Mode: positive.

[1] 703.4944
81.0705 ; intensité 6 [C6H9+] / 109.1015 ; intensité 13 [C8H13+] / 111.1173 ; intensité 6 [C8H15+] / 123.1171 ; intensité 15 [C9H15+] / 131.0857 ; intensité 6 [C10H11+] / 133.1010 ; intensité 13 [C10H13+] / 135.1171 ; intensité 11 [C10H15+] / 147.1168 ; intensité 10 [C11H15+] / 149.1331 ; intensité 4 [C11H17+] / 159.1172 ; intensité 4 [C12H15+]
161.1328 ; intensité 10 [C12H17+] / 173.1326 ; intensité 63 [C13H17+] / 175.1483 ; intensité 29 [C13H19+] / 187.1483 ; intensité 8 [C14H19+] / 255.2105 ; intensité 7 [C19H27+] / 257.2263 ; intensité 100 [C19H29+] / 401.2692 ; intensité 19 [C25H37O4+] / 403.2794 ; intensité 5
Best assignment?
Composition C45H67O6+; not identified further. Another ion of the same compound would help confirm this. Observed at 7.4 min.

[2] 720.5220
81.0705 ; intensité 5 [C6H9+] / 109.1015 ; intensité 5 [C8H13+] / 119.0857 ; intensité 4 / 123.1168 ; intensité 9 [C9H15+] / 133.1012 ; intensité 5 [C10H13+] / 135.1163 ; intensité 8 [C10H15+] / 147.1169 ; intensité 8 [C11H15+] / 149.1329 ; intensité 3 / 161.1326 ; intensité 5 [C12H17+] / 173.1326 ; intensité 46 [C13H17+]
175.1483 ; intensité 31 [C13H19+] / 185.1326 ; intensité 4 / 187.1487 ; intensité 12 [C14H19+] / 201.1633 ; intensité 4 / 255.2102 ; intensité 8 [C19H27+] / 257.2263 ; intensité 100 [C19H29+] / 401.2686 ; intensité 18 [C25H37O4+] / 403.2838 ; intensité 5 [C25H39O4+]
Annotation?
Ion C45H70NO6+, likely [M+NH4]+ of C45H66O6; structure open. Class: Prenol lipids. Observed at 7.4 min.

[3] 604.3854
87.0446 ; intensité 35 [C4H7O2+] / 121.0650 ; intensité 17 [C8H9O+] / 163.0755 ; intensité 11 [C10H11O2+] / 177.1274 ; intensité 100 [C12H17O+] / 207.1016 ; intensité 57 [C12H15O3+] / 219.1388 ; intensité 6 [C14H19O2+] / 263.1642 ; intensité 63 [C16H23O3+] / 475.2308 ; intensité 4
Identity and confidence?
[M+NH4]+ of C34H50O8: Cc1cc(CCC(=O)OCCOCCOCCOC(=O)CCc2cc(C)c(O)c(C(C)(C)C)c2)cc(C(C)(C)C)c1O, or an isomer much like it. Class: Benzene and substituted derivatives. Observed at 4.3 min.
Ranked candidates for C34H50O8 [M+NH4]+: 0.42 Cc1cc(CCC(=O)OCCOCCOCCOC(=O)CCc2cc(C)c(O)c(C(C)(C)C)c2)cc(C(C)(C)C)c1O | 0.58 none of these

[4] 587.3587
87.0446 ; intensité 38 [C4H7O2+] / 89.0603 ; intensité 2 / 121.0650 ; intensité 23 [C8H9O+] / 163.0754 ; intensité 4 [C10H11O2+] / 177.1275 ; intensité 100 [C12H17O+] / 207.1016 ; intensité 45 [C12H15O3+] / 263.1642 ; intensité 35 [C16H23O3+]
Identity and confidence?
C34H50O8, [M+H]+, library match (level 2). SMILES Cc1cc(CCC(=O)OCCOCCOCCOC(=O)CCc2cc(C)c(O)c(C(C)(C)C)c2)cc(C(C)(C)C)c1O Isomers are not excluded. Observed at 6.9 min.

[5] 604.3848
87.0446 ; intensité 34 [C4H7O2+] / 89.0602 ; intensité 3 / 121.0651 ; intensité 15 [C8H9O+] / 163.0756 ; intensité 13 [C10H11O2+] / 177.1274 ; intensité 100 [C12H17O+] / 207.1016 ; intensité 54 [C12H15O3+] / 219.1375 ; intensité 7 [C14H19O2+] / 263.1642 ; intensité 61 [C16H23O3+] / 475.2329 ; intensité 4
Best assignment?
[M+NH4]+ of C34H50O8: Cc1cc(CCC(=O)OCCOCCOCCOC(=O)CCc2cc(C)c(O)c(C(C)(C)C)c2)cc(C(C)(C)C)c1O, or an isomer much like it. Class: Benzene and substituted derivatives. Observed at 4.4 min.
Ranked candidates for C34H50O8 [M+NH4]+: 0.42 Cc1cc(CCC(=O)OCCOCCOCCOC(=O)CCc2cc(C)c(O)c(C(C)(C)C)c2)cc(C(C)(C)C)c1O | 0.58 none of these

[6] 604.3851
87.0446 ; intensité 35 [C4H7O2+] / 121.0650 ; intensité 17 [C8H9O+] / 161.0958 ; intensité 2 / 163.0753 ; intensité 12 [C10H11O2+] / 177.1274 ; intensité 100 [C12H17O+] / 207.1016 ; intensité 58 [C12H15O3+] / 219.1379 ; intensité 8 [C14H19O2+] / 263.1641 ; intensité 62 [C16H23O3+] / 475.2346 ; intensité 4
What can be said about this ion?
[M+NH4]+ of C34H50O8: Cc1cc(CCC(=O)OCCOCCOCCOC(=O)CCc2cc(C)c(O)c(C(C)(C)C)c2)cc(C(C)(C)C)c1O, or an isomer much like it. Class: Benzene and substituted derivatives. Observed at 4.0 min.
Ranked candidates for C34H50O8 [M+NH4]+: 0.42 Cc1cc(CCC(=O)OCCOCCOCCOC(=O)CCc2cc(C)c(O)c(C(C)(C)C)c2)cc(C(C)(C)C)c1O | 0.58 none of these

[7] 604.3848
87.0446 ; intensité 33 [C4H7O2+] / 121.0651 ; intensité 13 [C8H9O+] / 163.0752 ; intensité 15 [C10H11O2+] / 177.1274 ; intensité 100 [C12H17O+] / 207.1017 ; intensité 57 [C12H15O3+] / 219.1378 ; intensité 8 [C14H19O2+] / 263.1642 ; intensité 59 [C16H23O3+] / 475.2323 ; intensité 3
Annotation?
[M+NH4]+ of C34H50O8: Cc1cc(CCC(=O)OCCOCCOCCOC(=O)CCc2cc(C)c(O)c(C(C)(C)C)c2)cc(C(C)(C)C)c1O, or an isomer much like it. Class: Benzene and substituted derivatives. Observed at 3.9 min.
Ranked candidates for C34H50O8 [M+NH4]+: 0.42 Cc1cc(CCC(=O)OCCOCCOCCOC(=O)CCc2cc(C)c(O)c(C(C)(C)C)c2)cc(C(C)(C)C)c1O | 0.58 none of these

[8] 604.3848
87.0446 ; intensité 36 [C4H7O2+] / 121.0651 ; intensité 16 [C8H9O+] / 163.0753 ; intensité 12 [C10H11O2+] / 177.1274 ; intensité 100 [C12H17O+] / 207.1016 ; intensité 62 [C12H15O3+] / 219.1385 ; intensité 6 [C14H19O2+] / 263.1642 ; intensité 64 [C16H23O3+] / 475.2301 ; intensité 3
Identity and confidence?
[M+NH4]+ of C34H50O8: Cc1cc(CCC(=O)OCCOCCOCCOC(=O)CCc2cc(C)c(O)c(C(C)(C)C)c2)cc(C(C)(C)C)c1O, or an isomer much like it. Class: Benzene and substituted derivatives. Observed at 4.2 min.
Ranked candidates for C34H50O8 [M+NH4]+: 0.42 Cc1cc(CCC(=O)OCCOCCOCCOC(=O)CCc2cc(C)c(O)c(C(C)(C)C)c2)cc(C(C)(C)C)c1O | 0.58 none of these

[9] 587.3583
87.0447 ; intensité 35 [C4H7O2+] / 121.0651 ; intensité 26 [C8H9O+] / 161.0965 ; intensité 3 / 163.0758 ; intensité 7 [C10H11O2+] / 177.1275 ; intensité 100 [C12H17O+] / 207.1016 ; intensité 46 [C12H15O3+] / 219.1382 ; intensité 4 [C14H19O2+] / 263.1641 ; intensité 36 [C16H23O3+]
Identity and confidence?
[M+H]+ of C34H50O8; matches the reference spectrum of Cc1cc(CCC(=O)OCCOCCOCCOC(=O)CCc2cc(C)c(O)c(C(C)(C)C)c2)cc(C(C)(C)C)c1O. Observed at 7.0 min.

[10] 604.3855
87.0447 ; intensité 34 [C4H7O2+] / 89.0602 ; intensité 3 / 102.0679 ; intensité 2 / 121.0650 ; intensité 19 [C8H9O+] / 133.0856 ; intensité 2 / 163.0754 ; intensité 12 [C10H11O2+] / 177.1274 ; intensité 100 [C12H17O+] / 207.1016 ; intensité 59 [C12H15O3+] / 219.1380 ; intensité 6 [C14H19O2+] / 263.1642 ; intensité 62 [C16H23O3+]
575.4963 ; intensité 2
Identity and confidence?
[M+NH4]+ of C34H50O8: Cc1cc(CCC(=O)OCCOCCOCCOC(=O)CCc2cc(C)c(O)c(C(C)(C)C)c2)cc(C(C)(C)C)c1O, or an isomer much like it. Class: Benzene and substituted derivatives. Observed at 4.5 min.
Ranked candidates for C34H50O8 [M+NH4]+: 0.42 Cc1cc(CCC(=O)OCCOCCOCCOC(=O)CCc2cc(C)c(O)c(C(C)(C)C)c2)cc(C(C)(C)C)c1O | 0.58 none of these

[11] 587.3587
87.0447 ; intensité 36 [C4H7O2+] / 89.0603 ; intensité 2 / 121.0651 ; intensité 26 [C8H9O+] / 161.0962 ; intensité 3 / 163.0759 ; intensité 7 [C10H11O2+] / 177.1275 ; intensité 100 [C12H17O+] / 207.1016 ; intensité 45 [C12H15O3+] / 219.1377 ; intensité 4 [C14H19O2+] / 263.1643 ; intensité 32 [C16H23O3+]
Identity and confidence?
Level 2: C34H50O8 | [M+H]+ | Cc1cc(CCC(=O)OCCOCCOCCOC(=O)CCc2cc(C)c(O)c(C(C)(C)C)c2)cc(C(C)(C)C)c1O Isomers are not excluded. Observed at 6.7 min.

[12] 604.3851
87.0446 ; intensité 33 [C4H7O2+] / 121.0650 ; intensité 16 [C8H9O+] / 163.0755 ; intensité 12 [C10H11O2+] / 177.1274 ; intensité 100 [C12H17O+] / 207.1016 ; intensité 54 [C12H15O3+] / 219.1380 ; intensité 7 [C14H19O2+] / 263.1642 ; intensité 62 [C16H23O3+] / 475.2336 ; intensité 4
What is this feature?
[M+NH4]+ of C34H50O8: Cc1cc(CCC(=O)OCCOCCOCCOC(=O)CCc2cc(C)c(O)c(C(C)(C)C)c2)cc(C(C)(C)C)c1O, or an isomer much like it. Class: Benzene and substituted derivatives. Observed at 4.0 min.
Ranked candidates for C34H50O8 [M+NH4]+: 0.42 Cc1cc(CCC(=O)OCCOCCOCCOC(=O)CCc2cc(C)c(O)c(C(C)(C)C)c2)cc(C(C)(C)C)c1O | 0.58 none of these

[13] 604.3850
87.0446 ; intensité 34 [C4H7O2+] / 89.0607 ; intensité 2 / 121.0650 ; intensité 17 [C8H9O+] / 163.0753 ; intensité 13 [C10H11O2+] / 177.1275 ; intensité 100 [C12H17O+] / 207.1016 ; intensité 60 [C12H15O3+] / 219.1380 ; intensité 8 [C14H19O2+] / 263.1641 ; intensité 66 [C16H23O3+] / 475.2333 ; intensité 6 [C26H35O8+]
What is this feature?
[M+NH4]+ of C34H50O8: Cc1cc(CCC(=O)OCCOCCOCCOC(=O)CCc2cc(C)c(O)c(C(C)(C)C)c2)cc(C(C)(C)C)c1O, or an isomer much like it. Class: Benzene and substituted derivatives. Observed at 3.8 min.
Ranked candidates for C34H50O8 [M+NH4]+: 0.42 Cc1cc(CCC(=O)OCCOCCOCCOC(=O)CCc2cc(C)c(O)c(C(C)(C)C)c2)cc(C(C)(C)C)c1O | 0.58 none of these

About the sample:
Acquired on: Q-Exactive
Run type: blank
Project: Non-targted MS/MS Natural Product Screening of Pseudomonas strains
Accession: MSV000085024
